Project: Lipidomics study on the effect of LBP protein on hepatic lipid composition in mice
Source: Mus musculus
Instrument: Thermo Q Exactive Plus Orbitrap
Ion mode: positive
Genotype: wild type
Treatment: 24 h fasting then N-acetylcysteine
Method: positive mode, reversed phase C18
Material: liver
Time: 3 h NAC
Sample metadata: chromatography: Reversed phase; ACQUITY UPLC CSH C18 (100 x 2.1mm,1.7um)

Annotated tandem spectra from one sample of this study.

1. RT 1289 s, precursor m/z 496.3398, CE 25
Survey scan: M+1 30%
104.1072 710 C5H14NO+
184.0732 999 C5H15NO4P+
283.1740 51
301.2081 49
301.2433 61
440.2075 74
478.3289 173 C24H49NO6P+
496.3389 324 C24H51NO7P+ precursor
Call: lysophosphatidylcholine; LPC 16:0; C24H50NO7P; [M+H]+.

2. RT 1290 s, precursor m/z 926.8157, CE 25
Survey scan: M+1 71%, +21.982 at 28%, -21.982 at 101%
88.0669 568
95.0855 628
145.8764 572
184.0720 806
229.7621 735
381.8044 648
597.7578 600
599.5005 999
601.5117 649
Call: Unassigned.

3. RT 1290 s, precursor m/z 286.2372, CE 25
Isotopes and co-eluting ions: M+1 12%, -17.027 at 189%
79.0545 72 C6H7+
113.0958 79 C7H13O+
121.0997 91
141.1273 145 C9H17O+
155.1422 144
198.8341 77
205.1940 165
226.1801 101 C13H24NO2+
233.1873 131
251.2002 999 C16H27O2+
269.2115 546 C16H29O3+
Call: Ion C16H32NO3+, likely [M+NH4]+ of C16H28O3; structure open.

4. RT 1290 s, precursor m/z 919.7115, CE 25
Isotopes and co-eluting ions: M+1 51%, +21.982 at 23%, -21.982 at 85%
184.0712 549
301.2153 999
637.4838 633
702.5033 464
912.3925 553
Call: Unassigned.

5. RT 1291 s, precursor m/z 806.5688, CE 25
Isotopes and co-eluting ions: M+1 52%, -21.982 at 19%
184.0730 999 C5H15NO4P+
806.5659 56 C46H81NO8P+ precursor
Call: [M+H]+ of PC 38:6, C46H80NO8P.

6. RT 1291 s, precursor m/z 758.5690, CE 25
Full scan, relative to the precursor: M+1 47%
86.0968 41 C5H12N+
184.0730 999 C5H15NO4P+
758.5693 45 C42H81NO8P+ precursor
Call: [M+H]+ of PC 34:2, C42H80NO8P.

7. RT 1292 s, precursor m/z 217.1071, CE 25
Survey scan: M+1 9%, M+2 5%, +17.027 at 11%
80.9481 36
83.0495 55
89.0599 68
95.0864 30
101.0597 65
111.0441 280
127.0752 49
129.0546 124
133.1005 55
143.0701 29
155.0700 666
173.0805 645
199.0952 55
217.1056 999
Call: Not annotated.

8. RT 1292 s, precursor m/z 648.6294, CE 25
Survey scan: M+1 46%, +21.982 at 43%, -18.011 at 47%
184.0731 507
230.9702 82
263.3096 76
264.2676 999
282.2789 146 C18H36NO+
285.9188 79
301.2289 293
342.6653 94
348.6696 88
630.6219 96 C42H80NO2+
Call: Lipid: Cer 18:1;O2/24:1 (C42H81NO3, [M+H]+).

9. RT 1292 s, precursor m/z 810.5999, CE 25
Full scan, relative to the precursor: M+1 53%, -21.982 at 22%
86.0968 42 C5H12N+
184.0729 999 C5H15NO4P+
810.5999 54 C46H85NO8P+ precursor
Call: Ion C46H85NO8P+, likely [M+H]+ of C46H84NO8P; structure open.

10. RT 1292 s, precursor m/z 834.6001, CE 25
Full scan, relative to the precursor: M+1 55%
86.0968 51 C5H12N+
184.0729 999 C5H15NO4P+
Call: Ion C48H85NO8P+, likely [M+H]+ of C48H84NO8P; structure open.

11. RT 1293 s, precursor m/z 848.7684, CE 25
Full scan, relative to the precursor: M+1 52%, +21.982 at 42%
81.0700 72 C6H9+
95.0856 100 C7H11+
100.1123 77 C6H14N+
110.9357 68
184.0730 792
198.0876 68
301.2066 82
301.2421 114 C20H31NO+•
549.4849 160
551.5018 429
575.5028 999 C37H67O4+
577.5146 114
651.5381 67
780.5438 72
Call: triacylglycerol; TG 50:2; C53H98O6; [M+NH4]+.

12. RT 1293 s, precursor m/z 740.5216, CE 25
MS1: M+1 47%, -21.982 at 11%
95.0856 98 C7H11+
161.1299 92
168.0679 106
256.9104 86
296.0786 82
301.2351 232
313.2729 432 C19H37O3+
331.9027 93
470.3249 95 C22H49NO7P+
579.5506 90
599.5040 999 C39H67O4+
719.4768 100
Call: [M+H]+ of PE 36:4, C41H74NO8P (rule-based lipid annotation).
